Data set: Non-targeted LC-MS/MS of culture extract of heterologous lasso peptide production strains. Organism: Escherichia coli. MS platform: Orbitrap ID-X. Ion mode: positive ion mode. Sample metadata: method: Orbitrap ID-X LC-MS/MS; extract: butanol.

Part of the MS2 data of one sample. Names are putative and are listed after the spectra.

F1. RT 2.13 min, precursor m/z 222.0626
strong (>30%): 180.051 [C6H6N5O2+ (loss of C2H2O)] 208.046 [C7H6N5O3+ (loss of CH2)]
medium (5-30%): 67.029 [C3H3N2+] 80.024 [C3H2N3+] 107.035 [C4H3N4+] 108.019 [C4H2N3O+] 120.019 128.045 [C4H6N3O2+ (loss of C4H2N2O)] 134.046 [C5H4N5+ (loss of C3H4O3)] 135.030 [C5H3N4O+ (loss of C3H5NO2)] 162.041 [C6H4N5O+ (loss of C2H4O2)] 181.036 [C6H5N4O3+ (loss of C2H3N)] 222.062 [precursor]
weak (<5%): 69.008 [C2HN2O+] 92.024 119.035 152.056 153.041 [C5H5N4O2+ (loss of C3H3NO)]
F2. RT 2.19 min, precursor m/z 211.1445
strong (>30%): 70.065 [C4H8N+] 85.039 [C3H5N2O+] 86.096 [C5H12N+] 113.107 [C6H13N2+ (loss of C5H6O2)]
medium (5-30%): 69.070 [C5H9+] 73.039 [C2H5N2O+] 84.080 [C5H10N+] 96.080 [C6H10N+] 98.060 [C5H8NO+] 113.034 [C4H5N2O2+ (loss of C7H14)] 114.091 [C6H12NO+ (loss of C5H7NO)] 138.127 [C9H16N+ (loss of C2H3NO2)] 141.102 [C7H13N2O+ (loss of C4H6O)] 211.144 [precursor]
weak (<5%): 72.044 [C3H6NO+] 86.060 [C4H8NO+] 114.055 183.149 [C10H19N2O+ (loss of CO)]
F3. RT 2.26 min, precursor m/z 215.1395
strong (>30%): 56.049 [C3H6N+] 58.065 [C3H8N+] 86.096 [C5H12N+] 141.102 [C7H13N2O+ (loss of C3H6O2)] 169.134 [C9H17N2O+ (loss of CH2O2)]
medium (5-30%): 69.070 [C5H9+] 70.065 [C4H8N+] 72.044 [C3H6NO+] 74.060 [C3H8NO+] 84.081 [C5H10N+] 85.039 [C3H5N2O+] 86.060 [C4H8NO+] 113.071 [C5H9N2O+] 113.107 [C6H13N2+] 114.091 [C6H12NO+] 126.127 [C8H16N+ (loss of C2H3NO3)] 141.138 [C8H17N2+ (loss of C2H2O3)] 197.129 [C10H17N2O2+ (loss of H2O)]
F4. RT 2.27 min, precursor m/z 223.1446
strong (>30%): 84.081 [C5H10N+] 108.044 [C6H6NO+]
medium (5-30%): 82.065 [C5H8N+] 91.054 [C7H7+] 96.044 [C5H6NO+] 164.107 [C10H14NO+ (loss of C2H5NO)] 181.134 [C10H17N2O+ (loss of C2H2O)]
weak (<5%): 55.054 69.070 [C5H9+] 81.033 86.096 92.058 93.070 98.060 112.075 136.112 137.108 223.146 [precursor]
F5. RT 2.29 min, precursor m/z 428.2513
strong (>30%): 70.065 [C4H8N+] 147.076 [C5H11N2O3+] 244.129 [C10H18N3O4+]
medium (5-30%): 86.096 [C5H12N+] 130.050 [C5H8NO3+] 157.133 [C8H17N2O+] 227.103 [C10H15N2O4+]
F6. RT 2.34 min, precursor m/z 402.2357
strong (>30%): 72.081 [C4H10N+] 86.096 [C5H12N+] 133.061 [C4H9N2O3+]
medium (5-30%): 87.055 [C3H7N2O+] 129.102 [C6H13N2O+] 171.113 [C8H15N2O2+] 225.160 [C12H21N2O2+] 232.130 [C9H18N3O4+]
weak (<5%): 143.118 157.098 215.102 [C9H15N2O4+] 223.915 270.183
F7. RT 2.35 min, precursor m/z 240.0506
strong (>30%): 107.013
medium (5-30%): 60.044 [C2H6NO+] 88.039 [C3H6NO2+] 120.044 [C7H6NO+] 137.023 [C7H5O3+] 148.039 [C8H6NO2+ (loss of C2H4O4)] 153.018 [C7H5O4+ (loss of C3H5NO2)] 162.092 166.050 [C8H8NO3+ (loss of C2H2O3)] 194.045 [C9H8NO4+ (loss of CH2O2)]
weak (<5%): 65.038 79.018 93.034 125.024 135.008 176.034 180.102 222.112
F8. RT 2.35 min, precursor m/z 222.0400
strong (>30%): 91.054 [C7H7+] 107.013
medium (5-30%): 65.038 [C5H5+] 87.044 93.033 [C6H5O+] 120.044 [C7H6NO+] 130.086 148.039 [C8H6NO2+ (loss of C2H2O3)] 194.045 [C9H8NO4+ (loss of CO)]
weak (<5%): 58.065 106.028 136.112 137.023 166.050
F9. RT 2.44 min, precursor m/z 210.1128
strong (>30%): 81.070 [C6H9+] 84.081 [C5H10N+] 85.028 [C4H5O2+] 96.081 [C6H10N+] 121.065 [C8H9O+ (loss of C3H7NO2)] 126.091 [C7H12NO+ (loss of C4H4O2)] 139.039 [C7H7O3+ (loss of C4H9N)] 152.071 [C8H10NO2+ (loss of C3H6O)] 192.102 [C11H14NO2+ (loss of H2O)] 210.113 [precursor]
medium (5-30%): 55.934 79.054 [C6H7+] 91.054 [C7H7+] 93.070 [C7H9+] 109.065 [C7H9O+] 118.065 [C8H8N+ (loss of C3H8O3)] 163.075 [C10H11O2+ (loss of CH5NO)] 182.082 [C9H12NO3+ (loss of C2H4)]
F10. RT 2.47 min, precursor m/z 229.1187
strong (>30%): 72.080 [C4H10N+] 84.044 [C4H6NO+]
medium (5-30%): 55.054 [C4H7+] 70.065 [C4H8N+] 118.086 [C5H12NO2+] 183.113 [C9H15N2O2+ (loss of CH2O2)]
weak (<5%): 56.049 138.091 [C8H12NO+ (loss of C2H5NO3)] 155.118
F11. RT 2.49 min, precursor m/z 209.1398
strong (>30%): 108.044 [C6H6NO+] 149.107 [C9H13N2+ (loss of CH4N2O)] 150.091 [C9H12NO+ (loss of CH5N3)]
medium (5-30%): 59.049 [C3H7O+] 70.065 [C4H8N+] 96.044 [C5H6NO+] 192.113 [C10H14N3O+ (loss of NH3)] 209.139 [precursor]
weak (<5%): 53.038 55.054 68.049 72.081 81.033 84.044 [C4H6NO+] 86.096 93.070 107.086 135.023
F12. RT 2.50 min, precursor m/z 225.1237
strong (>30%): 84.044 [C4H6NO+] 86.096 [C5H12N+]
medium (5-30%): 69.070 [C5H9+] 72.081 [C4H10N+] 129.066 [C5H9N2O2+ (loss of C6H8O)] 137.023 [C7H5O3+ (loss of C4H12N2)] 138.027
weak (<5%): 55.054 56.049 61.040 70.065 84.081 86.060 91.054 100.112 179.053 197.129 [C10H17N2O2+ (loss of CO)]

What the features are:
F1 (222.0626): Ion formula C8H8N5O3+; adduct and structure open.
F2 (211.1445): Ion C11H19N2O2+, likely [M+H]+ of C11H18N2O2; structure open.
Candidates for C11H18N2O2 [M+H]+, with the chance of each: Cyclo(proline-leucine), CC(C)CC1NC(=O)C2CCCN2C1=O: 22%; not listed: 78%
F3 (215.1395): Ion C10H19N2O3+, likely [M+H]+ of C10H18N2O3; structure open.
F4 (223.1446): Ion formula C12H19N2O2+; adduct and structure open.
F5 (428.2513): Ion C19H34N5O6+, likely [M+H]+ of C19H33N5O6; structure open.
Candidates for C19H33N5O6 [M+H]+, with the chance of each: CCC(C)C(NC(=O)C(C)N)C(=O)N1CCCC1C(=O)NC(CCC(N)=O)C(=O)O (in silico): 10%; CC(C)CC(NC(=O)C(C)N)C(=O)N1CCCC1C(=O)NC(CCC(N)=O)C(=O)O (in silico): 7%; not listed: 83%
F6 (402.2357): Ion C17H32N5O6+, likely [M+H]+ of C17H31N5O6; structure open.
Candidates for C17H31N5O6 [M+H]+, with the chance of each: CCC(C)C(N)C(=O)NCC(=O)NC(C(=O)NC(CC(N)=O)C(=O)O)C(C)C (in silico): 10%; CC(C)CC(N)C(=O)NCC(=O)NC(C(=O)NC(CC(N)=O)C(=O)O)C(C)C (in silico): 6%; not listed: 84%
F7 (240.0506): Ion formula C10H10NO6+; adduct and structure open.
F8 (222.0400): Ion formula C10H8NO5+; adduct and structure open.
F9 (210.1128): Ion C11H16NO3+, likely [M+H]+ of C11H15NO3; structure open.
F10 (229.1187): Ion formula C10H17N2O4+; adduct and structure open.
Candidates for C10H16N2O4 [M+H]+, with the chance of each: Pyroglutamylvaline, CC(C)C(NC(=O)C1CCC(=O)N1)C(=O)O: 29%; 3-(3,6-dioxo-5-propan-2-ylpiperazin-2-yl)propanoic acid, CC(C)C1NC(=O)C(CCC(=O)O)NC1=O: 7%; not listed: 64%
F11 (209.1398): Ion formula C10H17N4O+; adduct and structure open.
F12 (225.1237): Ion formula C11H17N2O3+; adduct and structure open.
